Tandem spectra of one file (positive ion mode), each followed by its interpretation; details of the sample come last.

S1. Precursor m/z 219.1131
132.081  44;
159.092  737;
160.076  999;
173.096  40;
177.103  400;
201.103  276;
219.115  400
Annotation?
Likely formula C12H14N2O2 ([M+H]+, ion C12H15N2O2+). Likely class: Indoles and derivatives. Confidence 1.00. It comes off at 4.0 min.
Peak assignments: 219.115: C12H15N2O2+ (precursor); 201.103: C12H13N2O+ (loss of H2O); 177.103: C10H13N2O+ (loss of C2H2O); 160.076: C10H10NO+ (loss of C2H5NO); 159.092: C10H11N2+ (loss of C2H4O2); 132.081: C9H10N+ (loss of C3H5NO2)
Candidates for C12H14N2O2 [M+H]+, with the chance of each: N-Acetylserotonin, CC(=O)NCCc1c[nH]c2ccc(O)cc12 0.11; 3a-acetoxyl-1,2,3,3a,8,8a-hexahydropyrrolo-[2,3-b]indol, CC(=O)OC12CCNC1Nc1ccccc12 0.03; other 0.86

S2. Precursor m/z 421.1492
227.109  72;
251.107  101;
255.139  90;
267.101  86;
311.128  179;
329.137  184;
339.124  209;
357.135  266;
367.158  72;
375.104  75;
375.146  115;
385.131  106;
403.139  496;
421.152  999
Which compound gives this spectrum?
Likely formula C21H24O9 ([M+H]+, ion C21H25O9+). Confidence 0.72. It comes off at 4.2 min.
Peak assignments: 421.152: C21H25O9+ (precursor); 403.139: C21H23O8+ (loss of H2O); 385.131: C21H21O7+ (loss of 2 H2O); 375.146: C20H23O7+ (loss of CH2O2); 357.135: C20H21O6+ (loss of CH2O2 + H2O); 339.124: C20H19O5+ (loss of CH6O4); 311.128: C19H19O4+; 267.101: C17H15O3+; 255.139: C17H19O2+; 251.107: C17H15O2+

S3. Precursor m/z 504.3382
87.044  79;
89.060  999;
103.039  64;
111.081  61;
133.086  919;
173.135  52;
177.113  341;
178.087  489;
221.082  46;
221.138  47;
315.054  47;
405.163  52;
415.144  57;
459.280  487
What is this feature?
Composition C22H50NO11+; not identified further. Likely class: Organooxygen compounds. Confidence 0.97. It comes off at 4.1 min.
Peak assignments: 459.280: C20H43O11+ (loss of C2H7N); 221.138: C10H21O5+; 221.082: C12H13O4+; 178.087: C10H12NO2+; 177.113: C8H17O4+; 133.086: C6H13O3+; 111.081: C7H11O+; 103.039: C4H7O3+; 89.060: C4H9O2+; 87.044: C4H7O2+

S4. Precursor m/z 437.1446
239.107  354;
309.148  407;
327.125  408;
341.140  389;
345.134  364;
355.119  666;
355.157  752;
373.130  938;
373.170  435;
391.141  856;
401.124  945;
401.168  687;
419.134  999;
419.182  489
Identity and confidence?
Likely formula C21H24O10 ([M+H]+, ion C21H25O10+). Confidence 0.84. It comes off at 4.4 min.
Peak assignments: 419.134: C21H23O9+ (loss of H2O); 401.124: C21H21O8+ (loss of 2 H2O); 391.141: C20H23O8+ (loss of CH2O2); 373.130: C20H21O7+ (loss of CH2O2 + H2O); 355.119: C20H19O6+ (loss of CH6O4); 345.134: C19H21O6+ (loss of C2H4O4); 341.140: C20H21O5+ (loss of CH4O5); 327.125: C19H19O5+; 239.107: C16H15O2+

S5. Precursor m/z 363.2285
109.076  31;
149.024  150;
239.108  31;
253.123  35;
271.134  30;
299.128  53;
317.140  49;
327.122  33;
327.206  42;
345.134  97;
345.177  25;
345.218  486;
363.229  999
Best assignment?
Ion formula probably C20H31N2O4+. Confidence 0.72. It comes off at 4.5 min.
Peak assignments: 363.229: C20H31N2O4+ (precursor); 345.218: C20H29N2O3+ (loss of H2O); 327.206: C20H27N2O2+ (loss of 2 H2O); 271.134: C17H19O3+ (loss of C3H12N2O); 253.123: C17H17O2+; 149.024: C8H5O3+; 109.076: C6H9N2+

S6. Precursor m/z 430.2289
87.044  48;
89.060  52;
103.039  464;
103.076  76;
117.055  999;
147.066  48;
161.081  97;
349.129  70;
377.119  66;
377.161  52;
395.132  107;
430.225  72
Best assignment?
Likely formula C17H32O11 ([M+NH4]+, ion C17H36NO11+). Confidence 0.98. It comes off at 4.5 min.
Peak assignments: 430.225: C17H36NO11+ (precursor); 161.081: C7H13O4+; 147.066: C6H11O4+; 117.055: C5H9O3+; 103.076: C5H11O2+; 103.039: C4H7O3+; 89.060: C4H9O2+; 87.044: C4H7O2+
Candidates for C17H32O11 [M+NH4]+, with the chance of each: COC(=O)COCCOCCOCCOCCOCCOCCOCC(=O)O 0.44; other 0.56

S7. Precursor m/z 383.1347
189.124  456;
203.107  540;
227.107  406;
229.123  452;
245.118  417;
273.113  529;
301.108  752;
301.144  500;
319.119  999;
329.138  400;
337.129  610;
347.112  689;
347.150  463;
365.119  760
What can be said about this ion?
Likely formula C18H22O9 ([M+H]+, ion C18H23O9+). Confidence 0.91. It comes off at 4.4 min.
Peak assignments: 347.112: C18H19O7+ (loss of 2 H2O); 337.129: C17H21O7+ (loss of CH2O2); 319.119: C17H19O6+ (loss of CH2O2 + H2O); 301.108: C17H17O5+ (loss of CH6O4); 273.113: C16H17O4+; 245.118: C15H17O3+; 229.123: C15H17O2+; 227.107: C15H15O2+; 203.107: C13H15O2+

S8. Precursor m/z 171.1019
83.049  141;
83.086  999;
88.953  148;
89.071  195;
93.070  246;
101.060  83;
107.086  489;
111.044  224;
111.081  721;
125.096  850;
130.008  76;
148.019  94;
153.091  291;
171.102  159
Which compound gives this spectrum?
Composition C9H15O3+; not identified further. Confidence 1.00. It comes off at 4.4 min.
Peak assignments: 171.102: C9H15O3+ (precursor); 153.091: C9H13O2+ (loss of H2O); 125.096: C8H13O+ (loss of CH2O2); 111.081: C7H11O+ (loss of C2H4O2); 111.044: C6H7O2+ (loss of C3H8O); 107.086: C8H11+ (loss of CH2O2 + H2O); 101.060: C5H9O2+ (loss of C4H6O); 93.070: C7H9+ (loss of C2H6O3); 83.086: C6H11+ (loss of C3H4O3); 83.049: C5H7O+ (loss of C4H8O2)

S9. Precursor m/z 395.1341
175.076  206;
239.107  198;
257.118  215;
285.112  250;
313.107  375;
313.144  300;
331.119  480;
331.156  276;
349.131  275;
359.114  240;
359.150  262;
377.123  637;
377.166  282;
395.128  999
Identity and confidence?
Unknown. It comes off at 4.0 min.

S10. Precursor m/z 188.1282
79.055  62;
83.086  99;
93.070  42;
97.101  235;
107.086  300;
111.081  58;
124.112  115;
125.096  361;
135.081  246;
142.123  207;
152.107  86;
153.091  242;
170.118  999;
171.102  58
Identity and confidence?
Likely formula C9H17NO3 ([M+H]+, ion C9H18NO3+). Likely class: Fatty Acyls. Confidence 0.98. It comes off at 4.1 min.
Peak assignments: 171.102: C9H15O3+ (loss of NH3); 170.118: C9H16NO2+ (loss of H2O); 153.091: C9H13O2+ (loss of H2O + NH3); 152.107: C9H14NO+ (loss of 2 H2O); 142.123: C8H16NO+ (loss of CH2O2); 135.081: C9H11O+ (loss of 2 H2O + NH3); 125.096: C8H13O+ (loss of CH5NO2); 124.112: C8H14N+ (loss of CH2O2 + H2O); 111.081: C7H11O+ (loss of C2H7NO2); 107.086: C8H11+ (loss of CH7NO3); 97.101: C7H13+ (loss of C2H5NO3); 93.070: C7H9+ (loss of C2H9NO3); 83.086: C6H11+; 79.055: C6H7+
Candidates for C9H17NO3 [M+H]+, with the chance of each: 9-amino-9-oxononanoic acid, NC(=O)CCCCCCCC(=O)O 0.33; 8-amino-7-oxononanoic acid, CC(N)C(=O)CCCCCC(=O)O 0.07; 8-amino-2-methyl-8-oxooctanoic acid, CC(CCCCCC(N)=O)C(=O)O 0.05; other 0.55

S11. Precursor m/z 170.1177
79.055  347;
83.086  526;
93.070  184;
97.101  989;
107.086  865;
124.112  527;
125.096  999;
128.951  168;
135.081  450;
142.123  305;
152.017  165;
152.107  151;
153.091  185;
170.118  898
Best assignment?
Composition C9H16NO2+; not identified further. Confidence 1.00. It comes off at 4.1 min.
Peak assignments: 170.118: C9H16NO2+ (precursor); 153.091: C9H13O2+ (loss of NH3); 152.107: C9H14NO+ (loss of H2O); 142.123: C8H16NO+ (loss of CO); 135.081: C9H11O+ (loss of H2O + NH3); 125.096: C8H13O+ (loss of CH3NO); 124.112: C8H14N+ (loss of CH2O2); 107.086: C8H11+ (loss of CH5NO2); 97.101: C7H13+ (loss of C2H3NO2); 93.070: C7H9+ (loss of C2H7NO2); 83.086: C6H11+ (loss of C3H5NO2); 79.055: C6H7+ (loss of C3H9NO2)

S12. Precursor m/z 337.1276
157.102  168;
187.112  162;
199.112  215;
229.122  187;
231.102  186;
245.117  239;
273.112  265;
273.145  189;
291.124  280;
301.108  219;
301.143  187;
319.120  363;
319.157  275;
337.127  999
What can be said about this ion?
Composition C17H21O7+; not identified further. Confidence 0.99. It comes off at 4.6 min.
Peak assignments: 337.127: C17H21O7+ (precursor); 319.120: C17H19O6+ (loss of H2O); 301.108: C17H17O5+ (loss of 2 H2O); 291.124: C16H19O5+ (loss of CH2O2); 273.112: C16H17O4+ (loss of CH2O2 + H2O); 245.117: C15H17O3+ (loss of C2H4O4); 231.102: C14H15O3+; 229.122: C15H17O2+; 199.112: C14H15O+; 187.112: C13H15O+; 157.102: C12H13+

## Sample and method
Source given for the study: environmental samples
MS platform: Q-Exactive
Preparation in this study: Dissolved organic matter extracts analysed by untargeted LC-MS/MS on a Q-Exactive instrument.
Study design: Non-targeted LC-MS/MS of dissolved organic matter extracts from seawater at a pier. Runs appear to cover different sample volumes or extraction amounts (100, 500, 1000, 1L1g) with five replicates each plus blanks.
Method: Q-Exactive LC-MS/MS
Material: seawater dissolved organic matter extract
Data set: DOM Scripps Pier - 02162016
